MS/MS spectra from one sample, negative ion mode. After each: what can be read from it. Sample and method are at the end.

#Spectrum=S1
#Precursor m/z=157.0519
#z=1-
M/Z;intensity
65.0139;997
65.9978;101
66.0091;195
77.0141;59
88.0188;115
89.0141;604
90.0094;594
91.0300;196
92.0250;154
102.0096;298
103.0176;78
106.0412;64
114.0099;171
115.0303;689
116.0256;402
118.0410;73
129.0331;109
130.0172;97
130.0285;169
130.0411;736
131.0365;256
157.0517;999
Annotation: C8H5N4-; most likely C8H6N4 as [M-H]-. No structure assigned. Confidence 0.98. Elutes at 17.0 min. Energy setting: 40.
Peak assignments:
  65.0139 = C3HN2-
  77.0141 = C4HN2-
  90.0094 = C4N3-
  91.0300 = C5H3N2-
  92.0250 = C4H2N3-
  118.0410 = C6H4N3-
  130.0411 = C7H4N3-
  157.0517 = C8H5N4- (precursor)

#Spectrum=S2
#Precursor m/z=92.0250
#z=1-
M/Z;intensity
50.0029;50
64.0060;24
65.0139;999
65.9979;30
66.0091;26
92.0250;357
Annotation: C4H2N3-; most likely C4H3N3 as [M-H]-. No structure assigned. Confidence 0.97. Elutes at 17.0 min. Energy setting: 40.
Peak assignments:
  50.0029 = C3N-
  65.0139 = C3HN2-
  92.0250 = C4H2N3- (precursor)

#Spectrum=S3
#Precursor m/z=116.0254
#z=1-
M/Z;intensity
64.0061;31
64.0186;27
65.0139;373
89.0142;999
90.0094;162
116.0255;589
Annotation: C6H2N3-; most likely C6H3N3 as [M-H]-. No structure assigned. Confidence 0.99. Elutes at 17.1 min. Energy setting: 40.
Ranked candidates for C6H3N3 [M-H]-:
  prop-1-ene-1,1,3-tricarbonitrile, N#CCC=C(C#N)C#N, p=12%
  1H-pyrrole-3,4-dicarbonitrile, N#Cc1c[nH]cc1C#N, p=3%
  1H-pyrrole-2,3-dicarbonitrile, N#Cc1cc[nH]c1C#N, p=3%
  not listed, p=82%
Peak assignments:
  90.0094 = C4N3-
  116.0255 = C6H2N3- (precursor)

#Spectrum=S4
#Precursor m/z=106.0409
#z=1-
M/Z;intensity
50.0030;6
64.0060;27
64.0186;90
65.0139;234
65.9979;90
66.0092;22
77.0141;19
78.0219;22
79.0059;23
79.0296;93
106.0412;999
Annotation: C5H4N3-; most likely C5H5N3 as [M-H]-. No structure assigned. Confidence 0.97. Elutes at 17.1 min. Energy setting: 40.
Peak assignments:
  64.0060 = C3N2-•
  64.0186 = C4H2N-
  65.0139 = C3HN2-
  77.0141 = C4HN2-
  79.0296 = C4H3N2-
  106.0412 = C5H4N3- (precursor)

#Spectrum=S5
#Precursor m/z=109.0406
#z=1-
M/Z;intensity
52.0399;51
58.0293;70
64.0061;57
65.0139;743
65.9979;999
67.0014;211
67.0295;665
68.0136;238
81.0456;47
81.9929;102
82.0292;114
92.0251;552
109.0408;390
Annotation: C5H5N2O-; most likely C5H6N2O as [M-H]-. No structure assigned. Confidence 0.97. Elutes at 17.1 min. Energy setting: 40.
Peak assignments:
  65.0139 = C3HN2-
  65.9979 = C3NO-
  67.0295 = C3H3N2-
  68.0136 = C3H2NO-
  81.0456 = C4H5N2-
  82.0292 = C4H4NO-
  109.0408 = C5H5N2O- (precursor)

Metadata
Sample origin: Canis lupus familiaris
Instrument: Thermo Q Exactive Orbitrap
Study design: Serum metabolomes of diabetic dogs were compared with breed-matched healthy control dogs to test whether they resemble human type 1 diabetes. Untargeted LC-MS was run in positive and negative ion modes.
Preparation in this study: Serum (100 µL) precipitated with 8:1:1 acetonitrile:methanol:acetone, dried, reconstituted in 0.1% formic acid; reversed-phase C18-PFP UHPLC, Q Exactive Orbitrap, positive and negative ESI separate injections.
Material: serum
Sample: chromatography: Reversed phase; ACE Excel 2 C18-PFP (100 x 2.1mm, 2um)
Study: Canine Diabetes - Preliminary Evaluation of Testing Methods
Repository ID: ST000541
